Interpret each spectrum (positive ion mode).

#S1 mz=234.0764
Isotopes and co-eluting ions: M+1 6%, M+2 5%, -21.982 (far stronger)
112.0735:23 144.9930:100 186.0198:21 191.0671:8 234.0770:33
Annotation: The ion is C7H17NNaO4S+. Estimated probability 0.91. RT = 24.5 min Energy setting: 35.
Peaks:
- 112.0735 C4H11NNaO+
- 144.9930 C3H6NaO3S+
- 234.0770 C7H17NNaO4S+ (precursor)
Structure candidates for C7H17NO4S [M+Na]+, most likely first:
- C[N+](C)(CCO)CCCS(=O)(=O)[O-] (0.11)
- other (0.89)

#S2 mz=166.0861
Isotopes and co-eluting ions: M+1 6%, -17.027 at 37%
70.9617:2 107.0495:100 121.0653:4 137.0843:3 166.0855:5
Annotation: The ion is C9H12NO2+. Estimated probability 1.00. RT = 23.1 min Energy setting: 35.
Peaks:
- 107.0495 C7H7O+
- 121.0653 C8H9O+
- 166.0855 C9H12NO2+ (precursor)

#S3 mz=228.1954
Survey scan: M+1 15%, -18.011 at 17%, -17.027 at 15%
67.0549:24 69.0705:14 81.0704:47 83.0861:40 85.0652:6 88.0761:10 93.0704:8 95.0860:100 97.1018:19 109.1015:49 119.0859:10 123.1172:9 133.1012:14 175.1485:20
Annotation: The ion is C13H26NO2+. Estimated probability 1.00. RT = 23.1 min Energy setting: 35.
Peaks:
- 67.0549 C5H7+
- 69.0705 C5H9+
- 81.0704 C6H9+
- 83.0861 C6H11+
- 85.0652 C5H9O+
- 88.0761 C4H10NO+
- 93.0704 C7H9+
- 95.0860 C7H11+
- 97.1018 C7H13+
- 109.1015 C8H13+
- 119.0859 C9H11+
- 123.1172 C9H15+
- 133.1012 C10H13+
- 175.1485 C13H19+

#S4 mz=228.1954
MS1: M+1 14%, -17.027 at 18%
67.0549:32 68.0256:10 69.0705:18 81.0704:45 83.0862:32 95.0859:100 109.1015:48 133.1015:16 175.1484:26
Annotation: The ion is C13H26NO2+. Estimated probability 1.00. RT = 23.5 min Energy setting: 35.
Peaks:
- 67.0549 C5H7+
- 69.0705 C5H9+
- 81.0704 C6H9+
- 83.0862 C6H11+
- 95.0859 C7H11+
- 109.1015 C8H13+
- 133.1015 C10H13+
- 175.1484 C13H19+

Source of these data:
Organism or sample type: Mus musculus
Acquired on: Thermo Q Exactive Orbitrap
Study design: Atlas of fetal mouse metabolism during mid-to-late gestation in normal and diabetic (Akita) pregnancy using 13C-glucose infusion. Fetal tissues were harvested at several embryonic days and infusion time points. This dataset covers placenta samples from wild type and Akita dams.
This injection: method: HILIC, polarity switching, 13C-glucose tracing; material: placenta; genotype: wild type; chromatography: HILIC; SeQuant ZIC-HILIC (150 x 2.1mm,5um)
Project: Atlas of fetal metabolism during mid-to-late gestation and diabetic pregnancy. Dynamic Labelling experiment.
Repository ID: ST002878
